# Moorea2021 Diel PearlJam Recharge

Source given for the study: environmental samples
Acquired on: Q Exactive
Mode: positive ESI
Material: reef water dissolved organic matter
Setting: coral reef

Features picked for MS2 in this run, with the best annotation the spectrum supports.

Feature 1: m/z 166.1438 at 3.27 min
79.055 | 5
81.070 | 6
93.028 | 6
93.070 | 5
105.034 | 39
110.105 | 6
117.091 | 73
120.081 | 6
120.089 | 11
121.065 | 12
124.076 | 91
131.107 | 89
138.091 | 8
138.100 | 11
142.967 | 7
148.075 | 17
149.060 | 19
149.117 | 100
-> Likely formula C7H16O3 ([M+NH4]+, ion C7H20NO3+). (p = 0.90).
Assigned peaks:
- 79.055 = C6H7+
- 81.070 = C6H9+
- 117.091 = C6H13O2+
- 131.107 = C7H15O2+
- 149.117 = C7H17O3+

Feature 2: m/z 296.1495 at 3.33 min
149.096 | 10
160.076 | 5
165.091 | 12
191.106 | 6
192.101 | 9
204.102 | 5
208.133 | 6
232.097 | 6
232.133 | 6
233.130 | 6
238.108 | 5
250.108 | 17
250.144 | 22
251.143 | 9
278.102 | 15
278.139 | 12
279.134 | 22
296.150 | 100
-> The ion is C15H22NO5+. (p = 0.97).
Assigned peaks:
- 149.096 = C10H13O+
- 160.076 = C10H10NO+
- 165.091 = C10H13O2+
- 191.106 = C12H15O2+
- 192.101 = C11H14NO2+
- 204.102 = C12H14NO2+
- 208.133 = C12H18NO2+
- 232.097 = C13H14NO3+
- 232.133 = C14H18NO2+
- 238.108 = C12H16NO4+
- 250.108 = C13H16NO4+
- 250.144 = C14H20NO3+
- 278.139 = C15H20NO4+
- 296.150 = C15H22NO5+ precursor

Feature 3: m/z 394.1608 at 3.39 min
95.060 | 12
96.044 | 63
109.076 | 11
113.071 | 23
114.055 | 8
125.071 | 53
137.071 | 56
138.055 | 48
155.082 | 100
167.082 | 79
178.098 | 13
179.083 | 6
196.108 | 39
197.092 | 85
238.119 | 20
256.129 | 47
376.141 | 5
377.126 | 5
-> Ion formula probably C18H24N3O7+. (p = 0.60).
Assigned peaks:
- 95.060 = C5H7N2+
- 96.044 = C5H6NO+
- 109.076 = C6H9N2+
- 113.071 = C5H9N2O+
- 114.055 = C5H8NO2+
- 125.071 = C6H9N2O+
- 137.071 = C7H9N2O+
- 138.055 = C7H8NO2+
- 155.082 = C7H11N2O2+
- 167.082 = C8H11N2O2+
- 178.098 = C9H12N3O+
- 196.108 = C9H14N3O2+
- 197.092 = C9H13N2O3+
- 238.119 = C11H16N3O3+
- 256.129 = C11H18N3O4+

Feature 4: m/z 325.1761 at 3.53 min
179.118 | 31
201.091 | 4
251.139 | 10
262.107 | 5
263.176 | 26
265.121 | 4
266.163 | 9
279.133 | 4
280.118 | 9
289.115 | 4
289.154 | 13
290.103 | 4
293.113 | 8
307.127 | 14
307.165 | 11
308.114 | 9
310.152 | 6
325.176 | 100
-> The ion is C16H25N2O5+. (p = 0.91).
Assigned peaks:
- 179.118 = C10H15N2O+
- 201.091 = C13H13O2+
- 251.139 = C13H19N2O3+
- 262.107 = C14H16NO4+
- 263.176 = C15H23N2O2+
- 266.163 = C14H22N2O3+•
- 280.118 = C14H18NO5+
- 289.154 = C16H21N2O3+
- 307.165 = C16H23N2O4+
- 310.152 = C15H22N2O5+•
- 325.176 = C16H25N2O5+ precursor

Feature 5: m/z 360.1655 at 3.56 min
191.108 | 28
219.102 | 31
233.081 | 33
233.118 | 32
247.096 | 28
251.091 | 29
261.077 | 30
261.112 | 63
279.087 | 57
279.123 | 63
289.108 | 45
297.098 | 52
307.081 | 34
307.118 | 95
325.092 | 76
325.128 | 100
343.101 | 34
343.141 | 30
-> Likely formula C16H22O8 ([M+NH4]+, ion C16H26NO8+). (p = 1.00).
Assigned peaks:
- 191.108 = C12H15O2+
- 219.102 = C13H15O3+
- 233.081 = C13H13O4+
- 233.118 = C14H17O3+
- 251.091 = C13H15O5+
- 261.112 = C15H17O4+
- 279.087 = C14H15O6+
- 279.123 = C15H19O5+
- 289.108 = C16H17O5+
- 297.098 = C14H17O7+
- 307.118 = C16H19O6+
- 325.128 = C16H21O7+

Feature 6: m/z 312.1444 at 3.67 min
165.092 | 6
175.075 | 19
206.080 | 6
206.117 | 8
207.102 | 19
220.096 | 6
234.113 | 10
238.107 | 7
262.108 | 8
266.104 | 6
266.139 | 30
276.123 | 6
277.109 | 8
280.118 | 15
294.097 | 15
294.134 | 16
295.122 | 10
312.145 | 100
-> Likely formula C15H21NO6 ([M+H]+, ion C15H22NO6+). (p = 0.78).
Assigned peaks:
- 165.092 = C10H13O2+
- 175.075 = C11H11O2+
- 206.117 = C12H16NO2+
- 207.102 = C12H15O3+
- 220.096 = C12H14NO3+
- 234.113 = C13H16NO3+
- 238.107 = C12H16NO4+
- 262.108 = C14H16NO4+
- 266.139 = C14H20NO4+
- 276.123 = C15H18NO4+
- 280.118 = C14H18NO5+
- 294.134 = C15H20NO5+
- 312.145 = C15H22NO6+ precursor
Possible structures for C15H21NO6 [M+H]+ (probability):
- Domoic acid, CC(=CC=CC(C)C(=O)O)C1CNC(C(=O)O)C1CC(=O)O 0.16
- none of these 0.84

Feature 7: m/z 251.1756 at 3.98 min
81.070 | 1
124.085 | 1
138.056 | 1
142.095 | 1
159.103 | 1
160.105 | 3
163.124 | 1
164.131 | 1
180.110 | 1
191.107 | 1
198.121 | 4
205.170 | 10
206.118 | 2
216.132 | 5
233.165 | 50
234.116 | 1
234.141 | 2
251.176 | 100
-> Likely formula C14H22N2O2 ([M+H]+, ion C14H23N2O2+). (p = 0.91).
Assigned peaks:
- 205.170 = C13H21N2+
- 233.165 = C14H21N2O+
- 251.176 = C14H23N2O2+ precursor

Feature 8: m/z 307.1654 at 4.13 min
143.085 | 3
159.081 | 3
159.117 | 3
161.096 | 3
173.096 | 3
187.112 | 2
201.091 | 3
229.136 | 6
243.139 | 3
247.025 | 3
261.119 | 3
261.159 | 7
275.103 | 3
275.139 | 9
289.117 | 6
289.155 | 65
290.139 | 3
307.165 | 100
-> Likely formula C16H22N2O4 ([M+H]+, ion C16H23N2O4+). (p = 0.74).
Assigned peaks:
- 143.085 = C11H11+
- 159.081 = C11H11O+
- 159.117 = C12H15+
- 173.096 = C12H13O+
- 201.091 = C13H13O2+
- 261.159 = C15H21N2O2+
- 275.139 = C15H19N2O3+
- 289.155 = C16H21N2O3+
- 290.139 = C16H20NO4+
- 307.165 = C16H23N2O4+ precursor

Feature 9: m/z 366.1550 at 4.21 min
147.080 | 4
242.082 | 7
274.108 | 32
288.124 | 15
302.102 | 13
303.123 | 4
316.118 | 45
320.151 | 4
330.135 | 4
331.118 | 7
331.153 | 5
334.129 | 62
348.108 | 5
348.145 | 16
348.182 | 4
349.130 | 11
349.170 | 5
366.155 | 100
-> The ion is C18H24NO7+. (p = 1.00).
Assigned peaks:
- 147.080 = C10H11O+
- 274.108 = C15H16NO4+
- 288.124 = C16H18NO4+
- 302.102 = C16H16NO5+
- 303.123 = C17H19O5+
- 316.118 = C17H18NO5+
- 330.135 = C18H20NO5+
- 331.118 = C18H19O6+
- 334.129 = C17H20NO6+
- 348.145 = C18H22NO6+
- 366.155 = C18H24NO7+ precursor

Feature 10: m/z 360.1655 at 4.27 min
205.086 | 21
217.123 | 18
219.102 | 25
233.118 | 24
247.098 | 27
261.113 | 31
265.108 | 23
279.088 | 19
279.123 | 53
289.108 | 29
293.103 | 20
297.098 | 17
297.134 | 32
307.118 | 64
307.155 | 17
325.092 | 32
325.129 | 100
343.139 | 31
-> Likely formula C16H22O8 ([M+NH4]+, ion C16H26NO8+). (p = 0.98).
Assigned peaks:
- 217.123 = C14H17O2+
- 219.102 = C13H15O3+
- 233.118 = C14H17O3+
- 247.098 = C14H15O4+
- 261.113 = C15H17O4+
- 265.108 = C14H17O5+
- 279.088 = C14H15O6+
- 279.123 = C15H19O5+
- 289.108 = C16H17O5+
- 293.103 = C15H17O6+
- 297.098 = C14H17O7+
- 297.134 = C15H21O6+
- 307.118 = C16H19O6+
- 325.129 = C16H21O7+
- 343.139 = C16H23O8+

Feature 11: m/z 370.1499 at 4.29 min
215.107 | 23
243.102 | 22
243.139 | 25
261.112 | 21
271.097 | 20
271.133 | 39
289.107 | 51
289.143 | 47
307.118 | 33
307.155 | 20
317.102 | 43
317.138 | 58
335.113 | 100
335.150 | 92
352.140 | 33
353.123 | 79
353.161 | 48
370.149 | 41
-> The ion is C17H24NO8+. (p = 0.99).
Assigned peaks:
- 215.107 = C14H15O2+
- 243.102 = C15H15O3+
- 243.139 = C16H19O2+
- 261.112 = C15H17O4+
- 271.097 = C16H15O4+
- 289.107 = C16H17O5+
- 307.118 = C16H19O6+
- 317.102 = C17H17O6+
- 335.113 = C17H19O7+
- 352.140 = C17H22NO7+
- 353.123 = C17H21O8+
- 370.149 = C17H24NO8+ precursor

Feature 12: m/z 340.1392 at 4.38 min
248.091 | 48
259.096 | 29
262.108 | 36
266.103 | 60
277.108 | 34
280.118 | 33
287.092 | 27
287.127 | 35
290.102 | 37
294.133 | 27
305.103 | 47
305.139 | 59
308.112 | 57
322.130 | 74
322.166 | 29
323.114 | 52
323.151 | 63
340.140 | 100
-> The ion is C16H22NO7+. (p = 1.00).
Assigned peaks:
- 248.091 = C13H14NO4+
- 259.096 = C15H15O4+
- 262.108 = C14H16NO4+
- 266.103 = C13H16NO5+
- 277.108 = C15H17O5+
- 280.118 = C14H18NO5+
- 287.092 = C16H15O5+
- 290.102 = C15H16NO5+
- 305.103 = C16H17O6+
- 322.130 = C16H20NO6+
- 323.114 = C16H19O7+
- 340.140 = C16H22NO7+ precursor

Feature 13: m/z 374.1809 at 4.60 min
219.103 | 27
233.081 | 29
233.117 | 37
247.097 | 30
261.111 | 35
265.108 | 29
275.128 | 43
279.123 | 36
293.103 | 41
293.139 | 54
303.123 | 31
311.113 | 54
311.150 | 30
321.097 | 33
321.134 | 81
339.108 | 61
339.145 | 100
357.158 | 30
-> Likely formula C17H24O8 ([M+NH4]+, ion C17H28NO8+). (p = 0.97).
Assigned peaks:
- 233.117 = C14H17O3+
- 247.097 = C14H15O4+
- 265.108 = C14H17O5+
- 275.128 = C16H19O4+
- 279.123 = C15H19O5+
- 293.103 = C15H17O6+
- 293.139 = C16H21O5+
- 303.123 = C17H19O5+
- 311.113 = C15H19O7+
- 311.150 = C16H23O6+
- 321.134 = C17H21O6+
- 339.145 = C17H23O7+

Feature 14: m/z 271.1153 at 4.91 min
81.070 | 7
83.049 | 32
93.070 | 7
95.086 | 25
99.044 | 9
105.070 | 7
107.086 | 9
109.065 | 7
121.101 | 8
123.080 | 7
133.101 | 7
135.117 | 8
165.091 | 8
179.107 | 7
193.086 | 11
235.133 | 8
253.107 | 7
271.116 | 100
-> Likely formula C11H20O6 ([M+Na]+, ion C11H20NaO6+). Another ion of the same compound would help confirm this. (p = 0.90).
Assigned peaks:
- 81.070 = C6H9+
- 83.049 = C5H7O+
- 93.070 = C7H9+
- 95.086 = C7H11+
- 99.044 = C5H7O2+
- 105.070 = C8H9+
- 107.086 = C8H11+
- 109.065 = C7H9O+
- 121.101 = C9H13+
- 123.080 = C8H11O+
- 133.101 = C10H13+
- 135.117 = C10H15+
- 165.091 = C10H13O2+
- 179.107 = C11H15O2+
- 193.086 = C11H13O3+
- 271.116 = C11H20NaO6+ precursor

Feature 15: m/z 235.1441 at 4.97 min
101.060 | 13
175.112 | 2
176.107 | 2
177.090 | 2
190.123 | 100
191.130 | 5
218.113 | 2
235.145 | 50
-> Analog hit: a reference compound | NC(=O)CN1CC(c2ccccc2)CC1=O | [M+H]+ | delta +16.0313 | +CH4. Likely C13H18N2O2, observed as [M+H]+. The scaffold is a hypothesis.
Assigned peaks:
- 190.123 = C12H16NO+
- 235.145 = C13H19N2O2+ precursor

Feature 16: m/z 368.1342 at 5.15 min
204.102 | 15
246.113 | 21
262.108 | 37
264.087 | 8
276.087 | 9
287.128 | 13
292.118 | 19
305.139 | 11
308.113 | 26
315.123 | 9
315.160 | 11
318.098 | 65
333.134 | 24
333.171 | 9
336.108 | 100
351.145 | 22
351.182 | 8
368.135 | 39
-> Ion formula probably C17H22NO8+. (p = 0.88).
Assigned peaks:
- 204.102 = C12H14NO2+
- 246.113 = C14H16NO3+
- 262.108 = C14H16NO4+
- 264.087 = C13H14NO5+
- 276.087 = C14H14NO5+
- 292.118 = C15H18NO5+
- 308.113 = C15H18NO6+
- 318.098 = C16H16NO6+
- 336.108 = C16H18NO7+
- 368.135 = C17H22NO8+ precursor

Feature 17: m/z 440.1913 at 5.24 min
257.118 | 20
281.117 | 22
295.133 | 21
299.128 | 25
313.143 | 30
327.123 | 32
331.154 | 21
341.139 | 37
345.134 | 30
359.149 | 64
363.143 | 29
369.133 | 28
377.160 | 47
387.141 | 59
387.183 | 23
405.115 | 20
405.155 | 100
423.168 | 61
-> Likely formula C21H26O9 ([M+NH4]+, ion C21H30NO9+). (p = 0.95).
Assigned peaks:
- 257.118 = C16H17O3+
- 281.117 = C18H17O3+
- 295.133 = C19H19O3+
- 299.128 = C18H19O4+
- 313.143 = C19H21O4+
- 327.123 = C19H19O5+
- 331.154 = C19H23O5+
- 341.139 = C20H21O5+
- 345.134 = C19H21O6+
- 359.149 = C20H23O6+
- 363.143 = C19H23O7+
- 369.133 = C21H21O6+
- 377.160 = C20H25O7+
- 405.155 = C21H25O8+

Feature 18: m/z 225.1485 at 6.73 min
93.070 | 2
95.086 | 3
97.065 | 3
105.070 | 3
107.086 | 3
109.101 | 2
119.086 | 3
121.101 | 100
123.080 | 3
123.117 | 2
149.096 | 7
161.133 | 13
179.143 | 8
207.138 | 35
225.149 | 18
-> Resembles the [M+H]+ spectrum of 2-Methyl-3-methoxy-4-phenylbutyric acid (COC(Cc1ccccc1)C(C)C(=O)O, m/z 209.1172); the precursor differs by +CH4. Likely C13H20O3, observed as [M+H]+. Treat the relationship as a lead only.
Assigned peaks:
- 93.070 = C7H9+
- 95.086 = C7H11+
- 105.070 = C8H9+
- 107.086 = C8H11+
- 109.101 = C8H13+
- 119.086 = C9H11+
- 121.101 = C9H13+
- 123.080 = C8H11O+
- 123.117 = C9H15+
- 149.096 = C10H13O+
- 161.133 = C12H17+
- 179.143 = C12H19O+
- 207.138 = C13H19O2+
- 225.149 = C13H21O3+ precursor

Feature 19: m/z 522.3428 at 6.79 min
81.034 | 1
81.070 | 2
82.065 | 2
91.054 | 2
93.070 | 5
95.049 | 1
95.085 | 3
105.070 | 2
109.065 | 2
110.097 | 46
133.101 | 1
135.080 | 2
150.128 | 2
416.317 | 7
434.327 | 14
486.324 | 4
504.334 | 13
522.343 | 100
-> The ion is C29H48NO7+. (p = 0.99).
Assigned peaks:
- 82.065 = C5H8N+
- 91.054 = C7H7+
- 93.070 = C7H9+
- 95.085 = C7H11+
- 105.070 = C8H9+
- 109.065 = C7H9O+
- 110.097 = C7H12N+
- 416.317 = C26H42NO3+
- 434.327 = C26H44NO4+
- 504.334 = C29H46NO6+
- 522.343 = C29H48NO7+ precursor

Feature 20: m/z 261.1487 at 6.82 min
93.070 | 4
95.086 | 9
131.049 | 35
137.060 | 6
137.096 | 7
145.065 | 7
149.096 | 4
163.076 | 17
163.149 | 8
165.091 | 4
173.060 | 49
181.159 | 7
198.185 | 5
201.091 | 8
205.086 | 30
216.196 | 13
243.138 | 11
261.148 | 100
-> The ion is C16H21O3+. (p = 1.00).
Assigned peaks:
- 93.070 = C7H9+
- 95.086 = C7H11+
- 131.049 = C9H7O+
- 137.060 = C8H9O2+
- 137.096 = C9H13O+
- 145.065 = C10H9O+
- 149.096 = C10H13O+
- 163.076 = C10H11O2+
- 163.149 = C12H19+
- 165.091 = C10H13O2+
- 173.060 = C11H9O2+
- 201.091 = C13H13O2+
- 205.086 = C12H13O3+
- 243.138 = C16H19O2+
- 261.148 = C16H21O3+ precursor

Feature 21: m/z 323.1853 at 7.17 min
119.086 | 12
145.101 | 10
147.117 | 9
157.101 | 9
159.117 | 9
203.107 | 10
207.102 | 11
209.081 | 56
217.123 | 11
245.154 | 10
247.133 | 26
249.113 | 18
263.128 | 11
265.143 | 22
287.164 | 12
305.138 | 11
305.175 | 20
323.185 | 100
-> The ion is C18H27O5+. (p = 1.00).
Assigned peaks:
- 119.086 = C9H11+
- 145.101 = C11H13+
- 147.117 = C11H15+
- 157.101 = C12H13+
- 159.117 = C12H15+
- 203.107 = C13H15O2+
- 207.102 = C12H15O3+
- 209.081 = C11H13O4+
- 217.123 = C14H17O2+
- 245.154 = C16H21O2+
- 247.133 = C15H19O3+
- 249.113 = C14H17O4+
- 263.128 = C15H19O4+
- 265.143 = C15H21O4+
- 287.164 = C18H23O3+
- 305.175 = C18H25O4+
- 323.185 = C18H27O5+ precursor

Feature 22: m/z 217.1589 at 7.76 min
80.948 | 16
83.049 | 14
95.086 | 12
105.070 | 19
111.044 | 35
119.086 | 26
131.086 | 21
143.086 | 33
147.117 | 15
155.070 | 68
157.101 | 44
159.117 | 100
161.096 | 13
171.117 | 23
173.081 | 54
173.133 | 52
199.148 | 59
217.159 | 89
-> The ion is C15H21O+. (p = 0.99).
Assigned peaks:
- 83.049 = C5H7O+
- 95.086 = C7H11+
- 105.070 = C8H9+
- 119.086 = C9H11+
- 131.086 = C10H11+
- 143.086 = C11H11+
- 147.117 = C11H15+
- 157.101 = C12H13+
- 159.117 = C12H15+
- 161.096 = C11H13O+
- 171.117 = C13H15+
- 173.133 = C13H17+
- 199.148 = C15H19+
- 217.159 = C15H21O+ precursor

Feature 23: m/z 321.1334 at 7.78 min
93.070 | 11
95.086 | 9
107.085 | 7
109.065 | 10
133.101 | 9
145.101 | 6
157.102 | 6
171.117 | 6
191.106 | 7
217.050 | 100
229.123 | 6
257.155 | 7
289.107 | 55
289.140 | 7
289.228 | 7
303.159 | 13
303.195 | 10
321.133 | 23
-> Likely formula C17H20O6 ([M+H]+, ion C17H21O6+). (p = 0.93).
Assigned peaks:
- 93.070 = C7H9+
- 95.086 = C7H11+
- 107.085 = C8H11+
- 109.065 = C7H9O+
- 133.101 = C10H13+
- 145.101 = C11H13+
- 157.102 = C12H13+
- 171.117 = C13H15+
- 191.106 = C12H15O2+
- 217.050 = C12H9O4+
- 229.123 = C15H17O2+
- 289.107 = C16H17O5+
- 321.133 = C17H21O6+ precursor

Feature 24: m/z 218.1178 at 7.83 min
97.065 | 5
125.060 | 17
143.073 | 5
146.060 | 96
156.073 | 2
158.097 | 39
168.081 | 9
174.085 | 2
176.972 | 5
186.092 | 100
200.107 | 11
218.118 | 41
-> Likely formula C13H15NO2 ([M+H]+, ion C13H16NO2+). (p = 0.77).
Assigned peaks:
- 97.065 = C6H9O+
- 125.060 = C7H9O2+
- 146.060 = C9H8NO+
- 158.097 = C11H12N+
- 168.081 = C12H10N+
- 186.092 = C12H12NO+
- 200.107 = C13H14NO+
- 218.118 = C13H16NO2+ precursor

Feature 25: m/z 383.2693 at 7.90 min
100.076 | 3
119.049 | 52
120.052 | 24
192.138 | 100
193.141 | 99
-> The ion is C24H35N2O2+. (p = 1.00).
Assigned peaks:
- 119.049 = C8H7O+
- 192.138 = C12H18NO+

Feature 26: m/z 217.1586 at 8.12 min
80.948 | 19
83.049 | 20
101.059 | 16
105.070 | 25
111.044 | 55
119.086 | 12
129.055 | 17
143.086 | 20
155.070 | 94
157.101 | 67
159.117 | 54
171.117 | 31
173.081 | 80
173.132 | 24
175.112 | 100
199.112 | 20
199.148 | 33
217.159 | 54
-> The ion is C15H21O+. (p = 0.99).
Assigned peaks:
- 83.049 = C5H7O+
- 105.070 = C8H9+
- 119.086 = C9H11+
- 143.086 = C11H11+
- 157.101 = C12H13+
- 159.117 = C12H15+
- 171.117 = C13H15+
- 173.132 = C13H17+
- 175.112 = C12H15O+
- 199.148 = C15H19+
- 217.159 = C15H21O+ precursor

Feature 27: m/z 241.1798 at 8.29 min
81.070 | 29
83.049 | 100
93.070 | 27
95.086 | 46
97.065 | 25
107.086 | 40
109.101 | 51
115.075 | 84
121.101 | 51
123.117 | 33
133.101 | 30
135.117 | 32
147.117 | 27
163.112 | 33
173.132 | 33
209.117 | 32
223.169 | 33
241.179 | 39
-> The ion is C14H25O3+. (p = 0.97).
Assigned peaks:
- 81.070 = C6H9+
- 83.049 = C5H7O+
- 93.070 = C7H9+
- 95.086 = C7H11+
- 97.065 = C6H9O+
- 107.086 = C8H11+
- 109.101 = C8H13+
- 115.075 = C6H11O2+
- 121.101 = C9H13+
- 123.117 = C9H15+
- 135.117 = C10H15+
- 147.117 = C11H15+
- 163.112 = C11H15O+
- 173.132 = C13H17+
- 223.169 = C14H23O2+
- 241.179 = C14H25O3+ precursor

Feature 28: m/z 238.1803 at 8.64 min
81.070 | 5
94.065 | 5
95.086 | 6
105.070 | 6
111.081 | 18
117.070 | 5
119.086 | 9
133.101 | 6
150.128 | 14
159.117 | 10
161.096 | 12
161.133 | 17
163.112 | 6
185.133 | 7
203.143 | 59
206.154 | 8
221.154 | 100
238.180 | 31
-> The ion is C14H24NO2+. (p = 0.98).
Assigned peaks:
- 81.070 = C6H9+
- 94.065 = C6H8N+
- 95.086 = C7H11+
- 105.070 = C8H9+
- 111.081 = C7H11O+
- 117.070 = C9H9+
- 119.086 = C9H11+
- 133.101 = C10H13+
- 150.128 = C10H16N+
- 159.117 = C12H15+
- 161.096 = C11H13O+
- 161.133 = C12H17+
- 163.112 = C11H15O+
- 185.133 = C14H17+
- 203.143 = C14H19O+
- 206.154 = C13H20NO+
- 221.154 = C14H21O2+
- 238.180 = C14H24NO2+ precursor

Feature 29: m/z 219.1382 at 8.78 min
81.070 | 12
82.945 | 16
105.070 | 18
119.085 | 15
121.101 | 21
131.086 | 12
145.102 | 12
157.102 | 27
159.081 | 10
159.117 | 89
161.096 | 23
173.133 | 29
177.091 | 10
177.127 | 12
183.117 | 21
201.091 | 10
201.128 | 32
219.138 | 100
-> The ion is C14H19O2+. (p = 1.00).
Assigned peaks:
- 81.070 = C6H9+
- 105.070 = C8H9+
- 119.085 = C9H11+
- 121.101 = C9H13+
- 131.086 = C10H11+
- 145.102 = C11H13+
- 157.102 = C12H13+
- 159.081 = C11H11O+
- 159.117 = C12H15+
- 161.096 = C11H13O+
- 173.133 = C13H17+
- 177.091 = C11H13O2+
- 177.127 = C12H17O+
- 183.117 = C14H15+
- 201.128 = C14H17O+
- 219.138 = C14H19O2+ precursor
